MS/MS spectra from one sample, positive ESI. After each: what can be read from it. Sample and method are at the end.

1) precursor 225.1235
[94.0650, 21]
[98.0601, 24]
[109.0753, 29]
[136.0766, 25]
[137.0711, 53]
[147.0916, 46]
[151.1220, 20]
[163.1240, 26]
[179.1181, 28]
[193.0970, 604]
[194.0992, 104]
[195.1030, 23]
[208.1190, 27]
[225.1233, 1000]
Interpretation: Likely formula C11H16N2O3 ([M+H]+, ion C11H17N2O3+). It comes off at 1.7 min.
Peaks:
225.1233 = C11H17N2O3+ precursor
193.0970 = C10H13N2O2+ (loss of CH4O)
179.1181 = C10H15N2O+ (loss of CH2O2)
163.1240 = C10H15N2+ (loss of CH2O3)
147.0916 = C9H11N2+ (loss of C2H6O3)
137.0711 = C7H9N2O+ (loss of C4H8O2)
136.0766 = C8H10NO+ (loss of C3H7NO2)
109.0753 = C6H9N2+

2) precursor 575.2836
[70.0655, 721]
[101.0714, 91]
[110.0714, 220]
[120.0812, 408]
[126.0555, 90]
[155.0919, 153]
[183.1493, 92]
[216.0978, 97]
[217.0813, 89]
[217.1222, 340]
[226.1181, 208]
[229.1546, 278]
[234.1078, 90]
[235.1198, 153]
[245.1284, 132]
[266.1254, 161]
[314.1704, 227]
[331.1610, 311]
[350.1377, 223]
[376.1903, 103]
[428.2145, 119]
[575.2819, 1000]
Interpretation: Likely formula C27H38N6O8 ([M+H]+, ion C27H39N6O8+). Class: Polypeptides. It comes off at 1.7 min.
Peaks:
575.2819 = C27H39N6O8+ precursor
428.2145 = C18H30N5O7+
331.1610 = C13H23N4O6+
314.1704 = C14H24N3O5+
245.1284 = C14H17N2O2+
234.1078 = C8H16N3O5+
229.1546 = C11H21N2O3+
226.1181 = C10H16N3O3+
217.1222 = C14H17O2+
217.0813 = C8H13N2O5+
216.0978 = C8H14N3O4+
183.1493 = C10H19N2O+
155.0919 = C6H11N4O+
126.0555 = C6H8NO2+
120.0812 = C8H10N+
110.0714 = C5H8N3+
101.0714 = C4H9N2O+
70.0655 = C4H8N+
Candidates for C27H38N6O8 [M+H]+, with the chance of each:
NC(=O)CCC(NC(=O)C1CCCN1C(=O)C1CCCN1C(=O)C(N)Cc1ccccc1)C(=O)NC(CO)C(=O)O 0.58
not listed 0.42

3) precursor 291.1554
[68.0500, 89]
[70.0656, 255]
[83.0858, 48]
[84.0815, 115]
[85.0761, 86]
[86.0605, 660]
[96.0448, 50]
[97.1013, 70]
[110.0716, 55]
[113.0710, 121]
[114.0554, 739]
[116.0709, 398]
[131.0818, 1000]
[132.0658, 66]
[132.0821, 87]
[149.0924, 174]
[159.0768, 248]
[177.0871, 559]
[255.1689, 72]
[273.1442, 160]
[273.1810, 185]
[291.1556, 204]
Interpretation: Likely formula C12H22N2O6 ([M+H]+, ion C12H23N2O6+). Class: Carboxylic acids and derivatives. It comes off at 2.5 min.
Peaks:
291.1556 = C12H23N2O6+ precursor
273.1442 = C12H21N2O5+ (loss of H2O)
177.0871 = C6H13N2O4+
159.0768 = C6H11N2O3+
149.0924 = C5H13N2O3+
132.0821 = C9H10N+
132.0658 = C5H10NO3+
131.0818 = C5H11N2O2+
116.0709 = C5H10NO2+
114.0554 = C5H8NO2+
113.0710 = C5H9N2O+
97.1013 = C7H13+
96.0448 = C5H6NO+
86.0605 = C4H8NO+
85.0761 = C4H9N2+
84.0815 = C5H10N+
83.0858 = C6H11+
70.0656 = C4H8N+
68.0500 = C4H6N+

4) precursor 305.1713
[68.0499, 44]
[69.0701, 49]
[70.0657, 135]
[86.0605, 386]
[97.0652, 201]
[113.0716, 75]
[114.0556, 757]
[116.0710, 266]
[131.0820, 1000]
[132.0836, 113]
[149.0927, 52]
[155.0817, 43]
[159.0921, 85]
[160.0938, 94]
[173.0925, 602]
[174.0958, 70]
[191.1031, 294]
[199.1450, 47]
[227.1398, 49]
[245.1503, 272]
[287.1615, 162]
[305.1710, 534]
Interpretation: Likely formula C13H24N2O6 ([M+H]+, ion C13H25N2O6+). Class: Carboxylic acids and derivatives. It comes off at 3.4 min.
Peaks:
305.1710 = C13H25N2O6+ precursor
287.1615 = C13H23N2O5+ (loss of H2O)
245.1503 = C11H21N2O4+ (loss of C2H4O2)
227.1398 = C11H19N2O3+ (loss of C2H6O3)
199.1450 = C10H19N2O2+
191.1031 = C7H15N2O4+
173.0925 = C7H13N2O3+
159.0921 = C10H11N2+
155.0817 = C7H11N2O2+
149.0927 = C5H13N2O3+
131.0820 = C5H11N2O2+
116.0710 = C5H10NO2+
114.0556 = C5H8NO2+
113.0716 = C5H9N2O+
97.0652 = C6H9O+
86.0605 = C4H8NO+
70.0657 = C4H8N+
69.0701 = C5H9+
68.0499 = C4H6N+

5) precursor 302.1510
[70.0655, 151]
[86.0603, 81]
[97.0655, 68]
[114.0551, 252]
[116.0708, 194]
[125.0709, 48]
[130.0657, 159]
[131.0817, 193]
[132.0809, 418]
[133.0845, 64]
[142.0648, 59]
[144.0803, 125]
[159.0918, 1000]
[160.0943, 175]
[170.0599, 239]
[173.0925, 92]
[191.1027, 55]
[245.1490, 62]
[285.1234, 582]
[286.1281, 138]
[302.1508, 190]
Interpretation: [M+H]+ of C16H19N3O3: trp-pro, NC(Cc1c[nH]c2ccccc12)C(=O)N1CCCC1C(=O)O, or an isomer much like it. Class: Carboxylic acids and derivatives. It comes off at 3.5 min.
Peaks:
302.1508 = C16H20N3O3+ precursor
285.1234 = C16H17N2O3+ (loss of NH3)
173.0925 = C7H13N2O3+
170.0599 = C11H8NO+
159.0918 = C10H11N2+
144.0803 = C10H10N+
142.0648 = C10H8N+
132.0809 = C9H10N+
131.0817 = C5H11N2O2+
130.0657 = C9H8N+
125.0709 = C6H9N2O+
116.0708 = C5H10NO2+
114.0551 = C5H8NO2+
97.0655 = C6H9O+
86.0603 = C4H8NO+
70.0655 = C4H8N+
Candidates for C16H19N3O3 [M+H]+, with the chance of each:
trp-pro, NC(Cc1c[nH]c2ccccc12)C(=O)N1CCCC1C(=O)O 0.91
not listed 0.09

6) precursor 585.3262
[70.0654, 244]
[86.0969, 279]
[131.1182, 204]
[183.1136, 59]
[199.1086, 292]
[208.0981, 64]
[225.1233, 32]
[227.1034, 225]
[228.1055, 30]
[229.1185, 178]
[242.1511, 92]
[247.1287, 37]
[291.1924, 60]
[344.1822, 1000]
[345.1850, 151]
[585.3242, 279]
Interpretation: Likely formula C26H44N6O9 ([M+H]+, ion C26H45N6O9+). Class: Carboxylic acids and derivatives. It comes off at 3.7 min.
Peaks:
585.3242 = C26H45N6O9+ precursor
344.1822 = C15H26N3O6+
242.1511 = C11H20N3O3+
208.0981 = C11H14NO3+
199.1086 = C9H15N2O3+
183.1136 = C9H15N2O2+
131.1182 = C6H15N2O+
86.0969 = C5H12N+
70.0654 = C4H8N+
Candidates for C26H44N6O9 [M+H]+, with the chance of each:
CC(C)CC(N)C(=O)NC(CCC(N)=O)C(=O)N1CCCC1C(=O)NC(CCC(=O)O)C(=O)NC(C(=O)O)C(C)C (in silico) 0.11
CCC(C)C(N)C(=O)NC(CCC(N)=O)C(=O)N1CCCC1C(=O)NC(CCC(=O)O)C(=O)NC(C(=O)O)C(C)C (in silico) 0.07
not listed 0.82

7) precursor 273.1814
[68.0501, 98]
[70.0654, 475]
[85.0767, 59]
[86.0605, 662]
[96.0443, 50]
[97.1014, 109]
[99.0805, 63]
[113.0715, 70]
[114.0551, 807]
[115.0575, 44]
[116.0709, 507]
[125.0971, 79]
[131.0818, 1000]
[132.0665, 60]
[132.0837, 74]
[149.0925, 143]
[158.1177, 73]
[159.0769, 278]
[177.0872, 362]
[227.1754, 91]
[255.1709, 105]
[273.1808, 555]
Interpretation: The ion is C13H25N2O4+. Class: Carboxylic acids and derivatives. It comes off at 4.0 min.
Peaks:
273.1808 = C13H25N2O4+ precursor
255.1709 = C13H23N2O3+ (loss of H2O)
227.1754 = C12H23N2O2+ (loss of CH2O2)
177.0872 = C6H13N2O4+ (loss of C7H12)
159.0769 = C6H11N2O3+
158.1177 = C8H16NO2+
149.0925 = C5H13N2O3+
132.0665 = C5H10NO3+
131.0818 = C5H11N2O2+
125.0971 = C8H13O+
116.0709 = C5H10NO2+
114.0551 = C5H8NO2+
113.0715 = C5H9N2O+
99.0805 = C6H11O+
97.1014 = C7H13+
96.0443 = C5H6NO+
86.0605 = C4H8NO+
85.0767 = C4H9N2+
70.0654 = C4H8N+
68.0501 = C4H6N+

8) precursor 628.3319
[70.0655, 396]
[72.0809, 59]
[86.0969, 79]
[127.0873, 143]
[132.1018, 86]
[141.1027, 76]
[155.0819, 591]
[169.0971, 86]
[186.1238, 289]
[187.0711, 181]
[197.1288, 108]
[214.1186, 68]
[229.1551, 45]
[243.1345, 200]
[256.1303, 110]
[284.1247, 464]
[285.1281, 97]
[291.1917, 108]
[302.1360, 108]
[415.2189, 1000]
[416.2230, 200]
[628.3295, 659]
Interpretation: Likely formula C27H45N7O10 ([M+H]+, ion C27H46N7O10+). Class: Carboxylic acids and derivatives. It comes off at 4.1 min.
Peaks:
628.3295 = C27H46N7O10+ precursor
415.2189 = C18H31N4O7+
229.1551 = C11H21N2O3+
214.1186 = C9H16N3O3+
197.1288 = C10H17N2O2+
187.0711 = C7H11N2O4+
186.1238 = C8H16N3O2+
169.0971 = C8H13N2O2+
155.0819 = C7H11N2O2+
141.1027 = C7H13N2O+
132.1018 = C6H14NO2+
127.0873 = C6H11N2O+
86.0969 = C5H12N+
72.0809 = C4H10N+
70.0655 = C4H8N+

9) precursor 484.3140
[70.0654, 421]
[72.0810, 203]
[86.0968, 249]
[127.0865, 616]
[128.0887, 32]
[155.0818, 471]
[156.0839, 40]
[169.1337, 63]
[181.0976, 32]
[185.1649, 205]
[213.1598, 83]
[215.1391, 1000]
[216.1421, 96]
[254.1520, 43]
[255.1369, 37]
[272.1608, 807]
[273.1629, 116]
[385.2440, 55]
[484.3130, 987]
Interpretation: Likely formula C23H41N5O6 ([M+H]+, ion C23H42N5O6+). It comes off at 4.4 min.
Peaks:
484.3130 = C23H42N5O6+ precursor
385.2440 = C18H33N4O5+ (loss of C5H9NO)
272.1608 = C12H22N3O4+
215.1391 = C10H19N2O3+
213.1598 = C11H21N2O2+
185.1649 = C10H21N2O+
169.1337 = C9H17N2O+
155.0818 = C7H11N2O2+
127.0865 = C6H11N2O+
86.0968 = C5H12N+
72.0810 = C4H10N+
70.0654 = C4H8N+
Candidates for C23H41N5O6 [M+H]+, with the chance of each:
CC(C)CC(NC(=O)C(N)C(C)C)C(=O)NCC(=O)N1CCCC1C(=O)NC(C(=O)O)C(C)C 0.47
CCC(C)C(NC(=O)C(N)C(C)C)C(=O)NCC(=O)N1CCCC1C(=O)NC(C(=O)O)C(C)C (in silico) 0.04
CCC(C)C(N)C(=O)NC(C(=O)NCC(=O)N1CCCC1C(=O)NC(C(=O)O)C(C)C)C(C)C (in silico) 0.04
not listed 0.45

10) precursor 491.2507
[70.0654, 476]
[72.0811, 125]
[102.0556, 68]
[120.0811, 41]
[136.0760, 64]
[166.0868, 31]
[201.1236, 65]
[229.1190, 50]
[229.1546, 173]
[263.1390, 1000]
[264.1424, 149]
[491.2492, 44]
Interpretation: The ion is C24H35N4O7+. Class: Carboxylic acids and derivatives. It comes off at 4.4 min.
Peaks:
491.2492 = C24H35N4O7+ precursor
263.1390 = C14H19N2O3+
229.1546 = C11H21N2O3+
229.1190 = C10H17N2O4+
201.1236 = C9H17N2O3+
136.0760 = C8H10NO+
120.0811 = C8H10N+
102.0556 = C4H8NO2+
72.0811 = C4H10N+
70.0654 = C4H8N+

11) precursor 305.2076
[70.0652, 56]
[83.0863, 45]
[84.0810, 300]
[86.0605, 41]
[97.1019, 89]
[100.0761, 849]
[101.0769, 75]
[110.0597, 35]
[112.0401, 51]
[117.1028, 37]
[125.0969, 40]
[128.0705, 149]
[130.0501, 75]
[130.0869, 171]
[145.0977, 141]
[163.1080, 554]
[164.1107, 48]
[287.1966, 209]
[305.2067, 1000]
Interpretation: Likely formula C14H28N2O5 ([M+H]+, ion C14H29N2O5+). Class: Carboxylic acids and derivatives. It comes off at 4.6 min.
Peaks:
305.2067 = C14H29N2O5+ precursor
287.1966 = C14H27N2O4+ (loss of H2O)
163.1080 = C6H15N2O3+
145.0977 = C6H13N2O2+
130.0869 = C6H12NO2+
130.0501 = C5H8NO3+
128.0705 = C6H10NO2+
125.0969 = C8H13O+
117.1028 = C5H13N2O+
112.0401 = C5H6NO2+
110.0597 = C6H8NO+
100.0761 = C5H10NO+
97.1019 = C7H13+
86.0605 = C4H8NO+
84.0810 = C5H10N+
83.0863 = C6H11+
70.0652 = C4H8N+

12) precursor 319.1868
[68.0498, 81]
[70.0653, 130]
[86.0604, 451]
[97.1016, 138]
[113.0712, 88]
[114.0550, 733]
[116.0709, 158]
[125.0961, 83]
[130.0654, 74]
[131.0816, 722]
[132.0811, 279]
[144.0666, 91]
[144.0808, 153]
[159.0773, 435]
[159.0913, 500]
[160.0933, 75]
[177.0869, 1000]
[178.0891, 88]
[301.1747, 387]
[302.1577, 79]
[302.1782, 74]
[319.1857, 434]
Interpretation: Likely formula C14H26N2O6 ([M+H]+, ion C14H27N2O6+). Class: Carboxylic acids and derivatives. It comes off at 4.9 min.
Peaks:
319.1857 = C14H27N2O6+ precursor
301.1747 = C14H25N2O5+ (loss of H2O)
177.0869 = C6H13N2O4+
159.0913 = C10H11N2+
159.0773 = C6H11N2O3+
144.0808 = C10H10N+
144.0666 = C6H10NO3+
132.0811 = C9H10N+
131.0816 = C5H11N2O2+
130.0654 = C9H8N+
125.0961 = C8H13O+
116.0709 = C5H10NO2+
114.0550 = C5H8NO2+
113.0712 = C5H9N2O+
97.1016 = C7H13+
86.0604 = C4H8NO+
70.0653 = C4H8N+
68.0498 = C4H6N+

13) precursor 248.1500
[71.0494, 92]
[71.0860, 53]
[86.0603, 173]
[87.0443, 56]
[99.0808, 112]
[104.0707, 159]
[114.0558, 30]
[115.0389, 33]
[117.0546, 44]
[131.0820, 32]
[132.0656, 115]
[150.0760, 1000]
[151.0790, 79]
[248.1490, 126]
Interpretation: Likely formula C11H21NO5 ([M+H]+, ion C11H22NO5+). It comes off at 4.9 min.
Peaks:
248.1490 = C11H22NO5+ precursor
150.0760 = C5H12NO4+ (loss of C6H10O)
132.0656 = C5H10NO3+
117.0546 = C5H9O3+
104.0707 = C4H10NO2+
99.0808 = C6H11O+
87.0443 = C4H7O2+
86.0603 = C4H8NO+
71.0860 = C5H11+
71.0494 = C4H7O+

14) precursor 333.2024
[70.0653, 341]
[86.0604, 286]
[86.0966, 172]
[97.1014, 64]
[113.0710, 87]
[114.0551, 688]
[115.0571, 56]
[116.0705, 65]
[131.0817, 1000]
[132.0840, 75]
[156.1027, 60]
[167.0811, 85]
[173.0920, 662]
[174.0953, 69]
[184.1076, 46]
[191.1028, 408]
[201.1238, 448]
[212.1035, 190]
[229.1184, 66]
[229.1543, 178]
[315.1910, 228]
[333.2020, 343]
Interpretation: Likely formula C15H28N2O6 ([M+H]+, ion C15H29N2O6+). Class: Carboxylic acids and derivatives. It comes off at 5.1 min.
Peaks:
333.2020 = C15H29N2O6+ precursor
315.1910 = C15H27N2O5+ (loss of H2O)
229.1543 = C11H21N2O3+
229.1184 = C10H17N2O4+
201.1238 = C9H17N2O3+
191.1028 = C7H15N2O4+
173.0920 = C7H13N2O3+
167.0811 = C8H11N2O2+
156.1027 = C8H14NO2+
131.0817 = C5H11N2O2+
116.0705 = C5H10NO2+
114.0551 = C5H8NO2+
113.0710 = C5H9N2O+
97.1014 = C7H13+
86.0966 = C5H12N+
86.0604 = C4H8NO+
70.0653 = C4H8N+

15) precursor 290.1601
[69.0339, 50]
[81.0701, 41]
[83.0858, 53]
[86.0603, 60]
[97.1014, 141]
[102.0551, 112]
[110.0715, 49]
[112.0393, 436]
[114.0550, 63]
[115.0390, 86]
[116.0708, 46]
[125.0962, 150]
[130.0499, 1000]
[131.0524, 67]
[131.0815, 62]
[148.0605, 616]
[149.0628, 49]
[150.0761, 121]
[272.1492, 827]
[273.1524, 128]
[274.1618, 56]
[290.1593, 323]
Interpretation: Likely formula C13H23NO6 ([M+H]+, ion C13H24NO6+). It comes off at 5.1 min.
Peaks:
290.1593 = C13H24NO6+ precursor
272.1492 = C13H22NO5+ (loss of H2O)
150.0761 = C5H12NO4+
148.0605 = C5H10NO4+
130.0499 = C5H8NO3+
125.0962 = C8H13O+
116.0708 = C5H10NO2+
115.0390 = C5H7O3+
114.0550 = C5H8NO2+
112.0393 = C5H6NO2+
102.0551 = C4H8NO2+
97.1014 = C7H13+
86.0603 = C4H8NO+
83.0858 = C6H11+
81.0701 = C6H9+
69.0339 = C4H5O+
Candidates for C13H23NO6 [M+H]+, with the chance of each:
2-(3-hydroxyoctanoylamino)pentanedioic acid, CCCCCC(O)CC(=O)NC(CCC(=O)O)C(=O)O (in silico) 0.15
O=C(O)CCC(NC(=O)CCCCCCCO)C(=O)O (in silico) 0.03
not listed 0.82

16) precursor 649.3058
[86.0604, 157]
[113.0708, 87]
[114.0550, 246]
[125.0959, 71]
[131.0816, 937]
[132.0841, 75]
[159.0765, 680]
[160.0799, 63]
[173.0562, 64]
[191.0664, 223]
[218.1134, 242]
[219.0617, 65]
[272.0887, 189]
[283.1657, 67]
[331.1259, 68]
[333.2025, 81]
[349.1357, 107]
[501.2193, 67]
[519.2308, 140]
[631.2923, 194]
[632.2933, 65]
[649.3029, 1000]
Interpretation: Likely formula C26H44N6O13 ([M+H]+, ion C26H45N6O13+). It comes off at 5.2 min.
Peaks:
649.3029 = C26H45N6O13+ precursor
631.2923 = C26H43N6O12+ (loss of H2O)
519.2308 = C21H35N4O11+
272.0887 = C10H14N3O6+
218.1134 = C8H16N3O4+
159.0765 = C6H11N2O3+
131.0816 = C5H11N2O2+
125.0959 = C8H13O+
114.0550 = C5H8NO2+
113.0708 = C5H9N2O+
86.0604 = C4H8NO+

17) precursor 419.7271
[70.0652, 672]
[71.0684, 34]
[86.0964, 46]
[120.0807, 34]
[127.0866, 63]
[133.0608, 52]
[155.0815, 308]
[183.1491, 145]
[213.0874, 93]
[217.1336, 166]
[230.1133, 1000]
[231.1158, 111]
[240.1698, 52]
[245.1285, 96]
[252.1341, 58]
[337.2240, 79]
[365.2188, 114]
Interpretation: Unknown. It comes off at 5.3 min.

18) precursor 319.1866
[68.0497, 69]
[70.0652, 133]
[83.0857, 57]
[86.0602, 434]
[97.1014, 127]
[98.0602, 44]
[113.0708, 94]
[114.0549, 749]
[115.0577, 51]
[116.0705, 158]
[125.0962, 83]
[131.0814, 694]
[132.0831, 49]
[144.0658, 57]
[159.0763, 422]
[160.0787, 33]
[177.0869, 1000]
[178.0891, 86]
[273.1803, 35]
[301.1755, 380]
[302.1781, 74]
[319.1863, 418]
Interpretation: Likely formula C14H26N2O6 ([M+H]+, ion C14H27N2O6+). Class: Carboxylic acids and derivatives. It comes off at 5.4 min.
Peaks:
319.1863 = C14H27N2O6+ precursor
301.1755 = C14H25N2O5+ (loss of H2O)
177.0869 = C6H13N2O4+
159.0763 = C6H11N2O3+
144.0658 = C6H10NO3+
131.0814 = C5H11N2O2+
125.0962 = C8H13O+
116.0705 = C5H10NO2+
114.0549 = C5H8NO2+
113.0708 = C5H9N2O+
98.0602 = C5H8NO+
97.1014 = C7H13+
86.0602 = C4H8NO+
83.0857 = C6H11+
70.0652 = C4H8N+
68.0497 = C4H6N+

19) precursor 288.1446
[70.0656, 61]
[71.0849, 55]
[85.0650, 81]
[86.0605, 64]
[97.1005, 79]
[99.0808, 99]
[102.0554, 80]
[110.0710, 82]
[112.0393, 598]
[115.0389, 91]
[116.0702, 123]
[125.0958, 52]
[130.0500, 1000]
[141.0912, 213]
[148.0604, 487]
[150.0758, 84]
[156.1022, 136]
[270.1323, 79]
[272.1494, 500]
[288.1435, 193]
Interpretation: Likely formula C13H21NO6 ([M+H]+, ion C13H22NO6+). Class: Carboxylic acids and derivatives. It comes off at 5.4 min.
Peaks:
288.1435 = C13H22NO6+ precursor
270.1323 = C13H20NO5+ (loss of H2O)
156.1022 = C8H14NO2+
150.0758 = C5H12NO4+
148.0604 = C5H10NO4+
141.0912 = C8H13O2+
130.0500 = C5H8NO3+
125.0958 = C8H13O+
116.0702 = C5H10NO2+
115.0389 = C5H7O3+
112.0393 = C5H6NO2+
102.0554 = C4H8NO2+
99.0808 = C6H11O+
97.1005 = C7H13+
86.0605 = C4H8NO+
85.0650 = C5H9O+
71.0849 = C5H11+
70.0656 = C4H8N+
Candidates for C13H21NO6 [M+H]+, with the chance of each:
CCCCCC(=O)CC(=O)NC(CCC(=O)O)C(=O)O (in silico) 0.17
not listed 0.83

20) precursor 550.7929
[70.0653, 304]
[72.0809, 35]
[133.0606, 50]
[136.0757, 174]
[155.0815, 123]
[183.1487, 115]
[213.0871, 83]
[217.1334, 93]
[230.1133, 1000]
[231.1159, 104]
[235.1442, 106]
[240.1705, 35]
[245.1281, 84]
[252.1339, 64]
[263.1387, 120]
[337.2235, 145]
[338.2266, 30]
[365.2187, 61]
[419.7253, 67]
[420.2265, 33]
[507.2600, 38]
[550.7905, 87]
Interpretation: Unassigned. It comes off at 6.2 min.

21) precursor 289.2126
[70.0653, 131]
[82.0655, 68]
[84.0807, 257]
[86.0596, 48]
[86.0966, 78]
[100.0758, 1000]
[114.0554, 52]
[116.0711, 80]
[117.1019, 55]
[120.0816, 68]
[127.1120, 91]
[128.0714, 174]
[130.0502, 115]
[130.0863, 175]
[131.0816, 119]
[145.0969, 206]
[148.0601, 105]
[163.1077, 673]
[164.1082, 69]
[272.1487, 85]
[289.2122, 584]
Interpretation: Likely formula C14H28N2O4 ([M+H]+, ion C14H29N2O4+). Class: Carboxylic acids and derivatives. It comes off at 6.3 min.
Peaks:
289.2122 = C14H29N2O4+ precursor
163.1077 = C6H15N2O3+
148.0601 = C5H10NO4+
145.0969 = C6H13N2O2+
131.0816 = C5H11N2O2+
130.0863 = C6H12NO2+
130.0502 = C5H8NO3+
128.0714 = C6H10NO2+
127.1120 = C8H15O+
120.0816 = C8H10N+
117.1019 = C5H13N2O+
116.0711 = C5H10NO2+
114.0554 = C5H8NO2+
100.0758 = C5H10NO+
86.0966 = C5H12N+
86.0596 = C4H8NO+
84.0807 = C5H10N+
82.0655 = C5H8N+
70.0653 = C4H8N+

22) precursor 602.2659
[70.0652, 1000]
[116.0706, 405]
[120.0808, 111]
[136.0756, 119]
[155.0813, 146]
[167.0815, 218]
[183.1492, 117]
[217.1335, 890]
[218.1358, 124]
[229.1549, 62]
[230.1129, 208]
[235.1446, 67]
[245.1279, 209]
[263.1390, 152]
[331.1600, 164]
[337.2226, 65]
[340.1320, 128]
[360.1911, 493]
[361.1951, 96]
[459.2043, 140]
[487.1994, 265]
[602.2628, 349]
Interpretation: Likely formula C29H39N5O7S ([M+H]+, ion C29H40N5O7S+). Class: Polypeptides. It comes off at 6.3 min.
Peaks:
602.2628 = C29H40N5O7S+ precursor
263.1390 = C14H19N2O3+
245.1279 = C14H17N2O2+
235.1446 = C13H19N2O2+
230.1129 = C9H16N3O4+
229.1549 = C11H21N2O3+
217.1335 = C13H17N2O+
183.1492 = C10H19N2O+
167.0815 = C8H11N2O2+
155.0813 = C7H11N2O2+
136.0756 = C8H10NO+
120.0808 = C8H10N+
116.0706 = C5H10NO2+
70.0652 = C4H8N+
Candidates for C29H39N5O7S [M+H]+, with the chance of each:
CSCCC(NC(=O)C1CCC(=O)N1)C(=O)N1CCCC1C(=O)NC(Cc1ccccc1)C(=O)N1CCCC1C(=O)O (in silico) 0.17
not listed 0.83

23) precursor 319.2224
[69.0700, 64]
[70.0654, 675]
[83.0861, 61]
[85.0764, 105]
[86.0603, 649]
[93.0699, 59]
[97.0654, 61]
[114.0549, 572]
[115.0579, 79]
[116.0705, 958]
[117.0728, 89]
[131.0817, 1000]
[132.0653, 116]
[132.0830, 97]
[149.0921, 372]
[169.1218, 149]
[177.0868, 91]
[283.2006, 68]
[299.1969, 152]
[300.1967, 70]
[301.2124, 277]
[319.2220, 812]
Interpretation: Likely formula C15H30N2O5 ([M+H]+, ion C15H31N2O5+). It comes off at 6.4 min.
Peaks:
319.2220 = C15H31N2O5+ precursor
301.2124 = C15H29N2O4+ (loss of H2O)
283.2006 = C15H27N2O3+ (loss of 2 H2O)
177.0868 = C6H13N2O4+
169.1218 = C10H17O2+
149.0921 = C5H13N2O3+
132.0653 = C5H10NO3+
131.0817 = C5H11N2O2+
116.0705 = C5H10NO2+
114.0549 = C5H8NO2+
97.0654 = C6H9O+
93.0699 = C7H9+
86.0603 = C4H8NO+
85.0764 = C4H9N2+
83.0861 = C6H11+
70.0654 = C4H8N+
69.0700 = C5H9+

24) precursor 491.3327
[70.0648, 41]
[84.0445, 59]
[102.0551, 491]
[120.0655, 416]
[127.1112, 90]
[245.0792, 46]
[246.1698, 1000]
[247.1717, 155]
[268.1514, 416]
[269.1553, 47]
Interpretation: The ion is C24H47N2O8+. It comes off at 7.7 min.
Peaks:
246.1698 = C12H24NO4+
245.0792 = C14H13O4+
127.1112 = C8H15O+
120.0655 = C4H10NO3+
102.0551 = C4H8NO2+
84.0445 = C4H6NO+
70.0648 = C4H8N+

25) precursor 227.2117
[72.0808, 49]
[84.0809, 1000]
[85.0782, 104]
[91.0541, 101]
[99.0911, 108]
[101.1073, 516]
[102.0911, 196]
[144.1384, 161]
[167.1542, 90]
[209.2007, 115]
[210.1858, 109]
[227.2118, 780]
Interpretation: Likely formula C13H26N2O ([M+H]+, ion C13H27N2O+). It comes off at 9.1 min.
Peaks:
227.2118 = C13H27N2O+ precursor
210.1858 = C13H24NO+ (loss of NH3)
209.2007 = C13H25N2+ (loss of H2O)
167.1542 = C10H19N2+ (loss of C3H8O)
144.1384 = C8H18NO+ (loss of C5H9N)
102.0911 = C5H12NO+
101.1073 = C5H13N2+
99.0911 = C5H11N2+
91.0541 = C7H7+
84.0809 = C5H10N+
72.0808 = C4H10N+
Candidates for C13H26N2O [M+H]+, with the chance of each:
N-(pyrrolidin-2-ylmethyl)octanamide, CCCCCCCC(=O)NCC1CCCN1 0.13
not listed 0.87

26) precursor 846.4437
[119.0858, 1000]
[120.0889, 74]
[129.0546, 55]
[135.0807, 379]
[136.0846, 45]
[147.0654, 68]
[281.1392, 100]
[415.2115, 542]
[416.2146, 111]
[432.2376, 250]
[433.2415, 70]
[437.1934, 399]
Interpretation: No annotation. It comes off at 10.2 min.

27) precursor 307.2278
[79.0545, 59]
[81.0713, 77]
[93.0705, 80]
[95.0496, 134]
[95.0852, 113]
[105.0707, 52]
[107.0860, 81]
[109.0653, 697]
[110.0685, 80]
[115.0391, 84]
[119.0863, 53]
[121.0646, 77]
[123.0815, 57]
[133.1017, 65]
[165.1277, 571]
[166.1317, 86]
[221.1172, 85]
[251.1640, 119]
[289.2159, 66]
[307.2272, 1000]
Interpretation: The ion is C19H31O3+. It comes off at 11.5 min.
Peaks:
307.2272 = C19H31O3+ precursor
289.2159 = C19H29O2+ (loss of H2O)
251.1640 = C15H23O3+ (loss of C4H8)
221.1172 = C13H17O3+ (loss of C6H14)
165.1277 = C11H17O+
133.1017 = C10H13+
123.0815 = C8H11O+
121.0646 = C8H9O+
119.0863 = C9H11+
115.0391 = C5H7O3+
109.0653 = C7H9O+
107.0860 = C8H11+
105.0707 = C8H9+
95.0852 = C7H11+
95.0496 = C6H7O+
93.0705 = C7H9+
79.0545 = C6H7+

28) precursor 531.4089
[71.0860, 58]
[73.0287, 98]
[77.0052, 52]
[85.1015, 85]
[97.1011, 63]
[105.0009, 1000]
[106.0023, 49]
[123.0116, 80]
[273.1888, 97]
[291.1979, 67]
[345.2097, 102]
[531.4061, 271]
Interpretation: Likely formula C30H58O5S ([M+H]+, ion C30H59O5S+). Class: Carboxylic acids and derivatives. It comes off at 19.5 min.
Peaks:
531.4061 = C30H59O5S+ precursor
345.2097 = C18H33O4S+
273.1888 = C15H29O2S+
123.0116 = C3H7O3S+
105.0009 = C3H5O2S+
97.1011 = C7H13+
85.1015 = C6H13+
77.0052 = C2H5OS+
73.0287 = C3H5O2+
71.0860 = C5H11+
Candidates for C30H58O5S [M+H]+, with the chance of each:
Didodecyl 3,3'-sulphinylbispropionate, CCCCCCCCCCCCOC(=O)CC[S+]([O-])CCC(=O)OCCCCCCCCCCCC 0.44
CCCCCCCCCCCCOC(=O)CCSCCC(=O)OCCCCCCC(O)CCCCC 0.04
CCCCCCCCCCCCOC(=O)CCSCC(O)C(=O)OCCCCCCCCCCCC 0.03
CCCCCCCCCCCCOC(=O)CCSCCC(=O)OCCCCCCCCCCCCO (in silico) 0.03
not listed 0.46

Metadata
Species: Burkholderia cenocepacia
Instrument: impact II
This injection: genotype: wild type; method: positive mode, impact II; extract: C18 SPE; medium: M9 minimal medium; strain: K56-2
Title: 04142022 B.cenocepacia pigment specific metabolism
